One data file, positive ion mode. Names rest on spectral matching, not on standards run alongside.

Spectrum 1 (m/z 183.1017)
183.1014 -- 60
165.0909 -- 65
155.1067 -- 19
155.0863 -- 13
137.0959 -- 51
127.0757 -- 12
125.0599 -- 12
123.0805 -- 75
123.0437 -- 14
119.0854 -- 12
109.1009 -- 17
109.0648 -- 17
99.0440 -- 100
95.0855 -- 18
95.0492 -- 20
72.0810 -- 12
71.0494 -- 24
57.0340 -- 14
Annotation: The ion is C10H15O3+. RT 1.4 min.
Fragment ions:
  m/z 183.1014 precursor
  m/z 165.0909 C10H13O2+
  m/z 155.1067 C9H15O2+
  m/z 137.0959 C9H13O+
  m/z 127.0757 C7H11O2+
  m/z 125.0599 C7H9O2+
  m/z 123.0805 C8H11O+
  m/z 123.0437 C7H7O2+
  m/z 119.0854 C9H11+
  m/z 109.1009 C8H13+
  m/z 109.0648 C7H9O+
  m/z 99.0440 C5H7O2+
  m/z 95.0855 C7H11+
  m/z 95.0492 C6H7O+
  m/z 71.0494 C4H7O+
  m/z 57.0340 C3H5O+

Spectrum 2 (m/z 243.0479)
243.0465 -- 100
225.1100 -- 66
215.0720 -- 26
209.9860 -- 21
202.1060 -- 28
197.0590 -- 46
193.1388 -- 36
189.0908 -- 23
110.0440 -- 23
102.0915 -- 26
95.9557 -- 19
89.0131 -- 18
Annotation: No confident match or formula. RT 1.4 min.

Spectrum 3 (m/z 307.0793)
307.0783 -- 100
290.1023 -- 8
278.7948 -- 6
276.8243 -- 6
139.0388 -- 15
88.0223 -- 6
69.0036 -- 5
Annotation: Not annotated. RT 1.4 min.

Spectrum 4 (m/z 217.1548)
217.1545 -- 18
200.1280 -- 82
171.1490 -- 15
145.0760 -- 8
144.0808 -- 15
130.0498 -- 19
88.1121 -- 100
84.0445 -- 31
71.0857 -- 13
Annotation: Likely formula C10H20N2O3 ([M+H]+, ion C10H21N2O3+). Likely class: Carboxylic acids and derivatives. RT 1.5 min.
Fragment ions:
  m/z 217.1545 precursor
  m/z 200.1280 C10H18NO3+
  m/z 171.1490 C9H19N2O+
  m/z 130.0498 C5H8NO3+
  m/z 88.1121 C5H14N+
  m/z 84.0445 C4H6NO+
  m/z 71.0857 C5H11+
Structure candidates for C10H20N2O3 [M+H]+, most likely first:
  2-amino-5-oxo-5-(pentylamino)pentanoic acid, CCCCCNC(=O)CCC(N)C(=O)O (17%)
  CC(C)CCNC(=O)CCC(N)C(=O)O (in silico) (8%)
  2-amino-5-(2-methylbutylamino)-5-oxopentanoic acid, CCC(C)CNC(=O)CCC(N)C(=O)O (in silico) (5%)
  other (70%)

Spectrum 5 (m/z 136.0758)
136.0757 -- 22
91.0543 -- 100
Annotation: The ion is C8H10NO+. RT 1.6 min.
Fragment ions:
  m/z 136.0757 precursor
  m/z 91.0543 C7H7+

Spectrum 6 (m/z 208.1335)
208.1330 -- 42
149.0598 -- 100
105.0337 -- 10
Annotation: The ion is C12H18NO2+. RT 1.6 min.
Fragment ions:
  m/z 208.1330 precursor
  m/z 149.0598 C9H9O2+
  m/z 105.0337 C7H5O+

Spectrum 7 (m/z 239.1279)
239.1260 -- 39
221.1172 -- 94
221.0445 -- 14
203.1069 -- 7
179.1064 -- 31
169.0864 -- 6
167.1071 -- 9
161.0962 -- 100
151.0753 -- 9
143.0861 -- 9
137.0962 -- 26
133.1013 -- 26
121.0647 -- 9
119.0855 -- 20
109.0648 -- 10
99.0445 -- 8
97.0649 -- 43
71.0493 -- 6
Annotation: Likely formula C13H18O4 ([M+H]+, ion C13H19O4+). RT 1.7 min.
Fragment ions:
  m/z 239.1260 precursor
  m/z 221.1172 C13H17O3+
  m/z 203.1069 C13H15O2+
  m/z 179.1064 C11H15O2+
  m/z 169.0864 C9H13O3+
  m/z 167.1071 C10H15O2+
  m/z 161.0962 C11H13O+
  m/z 151.0753 C9H11O2+
  m/z 143.0861 C11H11+
  m/z 137.0962 C9H13O+
  m/z 133.1013 C10H13+
  m/z 121.0647 C8H9O+
  m/z 119.0855 C9H11+
  m/z 109.0648 C7H9O+
  m/z 99.0445 C5H7O2+
  m/z 97.0649 C6H9O+
  m/z 71.0493 C4H7O+

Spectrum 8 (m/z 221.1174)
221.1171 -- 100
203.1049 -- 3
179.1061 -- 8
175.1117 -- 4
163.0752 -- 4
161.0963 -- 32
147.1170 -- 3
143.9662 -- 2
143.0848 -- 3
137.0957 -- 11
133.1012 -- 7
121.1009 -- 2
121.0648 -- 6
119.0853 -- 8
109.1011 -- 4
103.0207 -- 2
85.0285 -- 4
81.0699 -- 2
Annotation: The ion is C13H17O3+. RT 1.7 min.
Fragment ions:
  m/z 221.1171 precursor
  m/z 179.1061 C11H15O2+
  m/z 175.1117 C12H15O+
  m/z 163.0752 C10H11O2+
  m/z 161.0963 C11H13O+
  m/z 147.1170 C11H15+
  m/z 143.0848 C11H11+
  m/z 137.0957 C9H13O+
  m/z 133.1012 C10H13+
  m/z 121.1009 C9H13+
  m/z 121.0648 C8H9O+
  m/z 119.0853 C9H11+
  m/z 109.1011 C8H13+
  m/z 85.0285 C4H5O2+
  m/z 81.0699 C6H9+

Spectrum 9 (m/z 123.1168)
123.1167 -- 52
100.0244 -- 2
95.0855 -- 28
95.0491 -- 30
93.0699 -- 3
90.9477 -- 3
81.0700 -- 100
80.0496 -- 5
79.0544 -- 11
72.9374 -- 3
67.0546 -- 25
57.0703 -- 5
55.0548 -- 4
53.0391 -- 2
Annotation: The ion is C9H15+. RT 1.7 min.
Fragment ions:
  m/z 123.1167 precursor
  m/z 95.0855 C7H11+
  m/z 81.0700 C6H9+
  m/z 79.0544 C6H7+
  m/z 67.0546 C5H7+
  m/z 57.0703 C4H9+
  m/z 55.0548 C4H7+

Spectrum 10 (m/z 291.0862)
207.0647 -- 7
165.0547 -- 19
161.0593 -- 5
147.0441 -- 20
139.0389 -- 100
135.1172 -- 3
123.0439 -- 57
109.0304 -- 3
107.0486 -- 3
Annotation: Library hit: epicatechin; C15H14O6; [M+H]+; Oc1cc(O)c2c(c1)OC(c1ccc(O)c(O)c1)C(O)C2. The isomer 3`,4,4`,5,7-Pentahydroxyflavan (Oc1cc(O)c2c(c1)OC(c1ccc(O)c(O)c1)CC2O) fits about as well. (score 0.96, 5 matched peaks). RT 1.7 min.
Fragment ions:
  m/z 165.0547 C9H9O3+
  m/z 161.0593 C10H9O2+
  m/z 147.0441 C9H7O2+
  m/z 139.0389 C7H7O3+
  m/z 123.0439 C7H7O2+

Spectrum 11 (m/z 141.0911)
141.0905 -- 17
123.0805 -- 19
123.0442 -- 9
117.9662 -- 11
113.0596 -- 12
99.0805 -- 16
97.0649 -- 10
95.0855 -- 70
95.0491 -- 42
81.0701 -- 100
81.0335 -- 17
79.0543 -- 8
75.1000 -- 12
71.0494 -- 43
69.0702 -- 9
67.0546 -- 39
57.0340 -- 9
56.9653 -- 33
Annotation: Likely formula C8H12O2 ([M+H]+, ion C8H13O2+). RT 1.8 min.
Fragment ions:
  m/z 141.0905 precursor
  m/z 123.0805 C8H11O+
  m/z 113.0596 C6H9O2+
  m/z 99.0805 C6H11O+
  m/z 97.0649 C6H9O+
  m/z 95.0855 C7H11+
  m/z 95.0491 C6H7O+
  m/z 81.0701 C6H9+
  m/z 81.0335 C5H5O+
  m/z 79.0543 C6H7+
  m/z 71.0494 C4H7O+
  m/z 69.0702 C5H9+
  m/z 67.0546 C5H7+
  m/z 57.0340 C3H5O+

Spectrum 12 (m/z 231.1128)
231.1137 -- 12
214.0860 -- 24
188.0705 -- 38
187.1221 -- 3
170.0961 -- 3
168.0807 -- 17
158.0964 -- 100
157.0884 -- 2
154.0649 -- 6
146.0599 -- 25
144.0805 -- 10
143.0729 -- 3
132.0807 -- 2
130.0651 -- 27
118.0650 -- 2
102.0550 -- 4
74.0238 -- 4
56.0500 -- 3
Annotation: Level 2: Tetrahydroharman-3-carboxylic acid | C13H14N2O2 | [M+H]+ | c12ccccc1c1c([nH]2)C(C)NC(C(=O)O)C1. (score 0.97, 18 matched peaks). RT 1.8 min.
Fragment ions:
  m/z 231.1137 precursor
  m/z 214.0860 C13H12NO2+
  m/z 188.0705 C11H10NO2+
  m/z 187.1221 C12H15N2+
  m/z 170.0961 C12H12N+
  m/z 168.0807 C12H10N+
  m/z 158.0964 C11H12N+
  m/z 154.0649 C11H8N+
  m/z 146.0599 C9H8NO+
  m/z 144.0805 C10H10N+
  m/z 132.0807 C9H10N+
  m/z 130.0651 C9H8N+ indolylmethyl (quinolinium)
  m/z 118.0650 C8H8N+
  m/z 102.0550 C4H8NO2+
  m/z 74.0238 C2H4NO2+
  m/z 56.0500 C3H6N+

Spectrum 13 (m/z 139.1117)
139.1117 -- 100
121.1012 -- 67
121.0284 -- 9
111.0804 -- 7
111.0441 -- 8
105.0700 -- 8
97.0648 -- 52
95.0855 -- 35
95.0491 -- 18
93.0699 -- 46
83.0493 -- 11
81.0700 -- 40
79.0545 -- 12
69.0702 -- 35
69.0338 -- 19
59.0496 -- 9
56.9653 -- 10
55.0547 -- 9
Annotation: The ion is C9H15O+. RT 1.9 min.
Fragment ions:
  m/z 139.1117 precursor
  m/z 121.1012 C9H13+
  m/z 111.0804 C7H11O+
  m/z 105.0700 C8H9+
  m/z 97.0648 C6H9O+
  m/z 95.0855 C7H11+
  m/z 95.0491 C6H7O+
  m/z 93.0699 C7H9+
  m/z 83.0493 C5H7O+
  m/z 81.0700 C6H9+
  m/z 79.0545 C6H7+
  m/z 69.0702 C5H9+
  m/z 69.0338 C4H5O+
  m/z 59.0496 C3H7O+
  m/z 55.0547 C4H7+

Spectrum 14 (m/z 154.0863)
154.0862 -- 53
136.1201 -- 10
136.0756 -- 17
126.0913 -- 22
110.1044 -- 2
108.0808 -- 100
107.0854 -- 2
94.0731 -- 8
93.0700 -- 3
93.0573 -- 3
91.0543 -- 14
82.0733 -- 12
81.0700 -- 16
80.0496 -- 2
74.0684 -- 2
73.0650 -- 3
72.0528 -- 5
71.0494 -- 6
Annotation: The ion is C8H12NO2+. RT 1.9 min.
Fragment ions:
  m/z 154.0862 precursor
  m/z 136.0756 C8H10NO+
  m/z 126.0913 C7H12NO+
  m/z 108.0808 C7H10N+
  m/z 91.0543 C7H7+
  m/z 81.0700 C6H9+
  m/z 71.0494 C4H7O+

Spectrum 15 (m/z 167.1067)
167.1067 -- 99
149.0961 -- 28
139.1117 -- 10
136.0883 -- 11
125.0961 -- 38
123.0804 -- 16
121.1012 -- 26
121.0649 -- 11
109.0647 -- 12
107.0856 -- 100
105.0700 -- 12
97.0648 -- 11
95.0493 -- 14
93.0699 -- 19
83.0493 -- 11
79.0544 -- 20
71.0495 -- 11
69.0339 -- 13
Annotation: The ion is C10H15O2+. May be an in-source fragment. RT 2.0 min.
Fragment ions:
  m/z 167.1067 precursor
  m/z 149.0961 C10H13O+
  m/z 139.1117 C9H15O+
  m/z 136.0883 C9H12O+•
  m/z 125.0961 C8H13O+
  m/z 123.0804 C8H11O+
  m/z 121.1012 C9H13+
  m/z 121.0649 C8H9O+
  m/z 109.0647 C7H9O+
  m/z 107.0856 C8H11+
  m/z 105.0700 C8H9+
  m/z 97.0648 C6H9O+
  m/z 95.0493 C6H7O+
  m/z 93.0699 C7H9+
  m/z 83.0493 C5H7O+
  m/z 79.0544 C6H7+
  m/z 71.0495 C4H7O+
  m/z 69.0339 C4H5O+

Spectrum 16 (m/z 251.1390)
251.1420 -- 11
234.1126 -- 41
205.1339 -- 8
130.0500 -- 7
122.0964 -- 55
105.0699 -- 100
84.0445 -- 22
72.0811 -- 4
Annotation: Likely formula C13H18N2O3 ([M+H]+, ion C13H19N2O3+). RT 2.0 min.
Fragment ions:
  m/z 251.1420 precursor
  m/z 234.1126 C13H16NO3+
  m/z 205.1339 C12H17N2O+
  m/z 130.0500 C5H8NO3+
  m/z 122.0964 C8H12N+
  m/z 105.0699 C8H9+
  m/z 84.0445 C4H6NO+
  m/z 72.0811 C4H10N+
Structure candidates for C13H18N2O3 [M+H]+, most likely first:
  2-amino-5-oxo-5-(2-phenylethylamino)pentanoic acid, NC(CCC(=O)NCCc1ccccc1)C(=O)O (in silico) (23%)
  other (77%)

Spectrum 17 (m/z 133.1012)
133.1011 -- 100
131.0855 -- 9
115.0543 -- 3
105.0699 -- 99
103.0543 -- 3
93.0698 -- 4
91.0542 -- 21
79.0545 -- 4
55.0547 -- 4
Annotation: The ion is C10H13+. RT 2.0 min.
Fragment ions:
  m/z 133.1011 precursor
  m/z 105.0699 C8H9+
  m/z 93.0698 C7H9+
  m/z 91.0542 C7H7+

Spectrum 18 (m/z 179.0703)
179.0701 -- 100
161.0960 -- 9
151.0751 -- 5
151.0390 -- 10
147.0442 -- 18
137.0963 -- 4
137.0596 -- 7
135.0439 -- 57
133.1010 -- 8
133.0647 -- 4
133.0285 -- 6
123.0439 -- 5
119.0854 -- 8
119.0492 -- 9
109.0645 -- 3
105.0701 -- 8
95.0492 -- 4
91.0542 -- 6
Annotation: The ion is C10H11O3+. RT 2.0 min.
Fragment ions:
  m/z 179.0701 precursor
  m/z 151.0751 C9H11O2+
  m/z 151.0390 C8H7O3+
  m/z 147.0442 C9H7O2+
  m/z 137.0596 C8H9O2+
  m/z 135.0439 C8H7O2+
  m/z 133.0647 C9H9O+
  m/z 133.0285 C8H5O2+
  m/z 123.0439 C7H7O2+
  m/z 119.0492 C8H7O+
  m/z 109.0645 C7H9O+
  m/z 105.0701 C8H9+
  m/z 95.0492 C6H7O+
  m/z 91.0542 C7H7+

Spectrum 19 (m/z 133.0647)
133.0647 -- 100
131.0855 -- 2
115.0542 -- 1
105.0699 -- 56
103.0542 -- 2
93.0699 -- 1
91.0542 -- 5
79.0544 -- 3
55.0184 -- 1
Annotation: The ion is C9H9O+. RT 2.0 min.
Fragment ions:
  m/z 133.0647 precursor
  m/z 105.0699 C8H9+
  m/z 91.0542 C7H7+
  m/z 79.0544 C6H7+

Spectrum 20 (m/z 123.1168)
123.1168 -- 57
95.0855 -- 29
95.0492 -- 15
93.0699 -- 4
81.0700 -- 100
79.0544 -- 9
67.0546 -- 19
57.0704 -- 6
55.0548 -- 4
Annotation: The ion is C9H15+. RT 2.1 min.
Fragment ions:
  m/z 123.1168 precursor
  m/z 95.0855 C7H11+
  m/z 81.0700 C6H9+
  m/z 79.0544 C6H7+
  m/z 67.0546 C5H7+
  m/z 57.0704 C4H9+

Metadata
Source given for the study: environmental samples
Instrument: Q Exactive
Study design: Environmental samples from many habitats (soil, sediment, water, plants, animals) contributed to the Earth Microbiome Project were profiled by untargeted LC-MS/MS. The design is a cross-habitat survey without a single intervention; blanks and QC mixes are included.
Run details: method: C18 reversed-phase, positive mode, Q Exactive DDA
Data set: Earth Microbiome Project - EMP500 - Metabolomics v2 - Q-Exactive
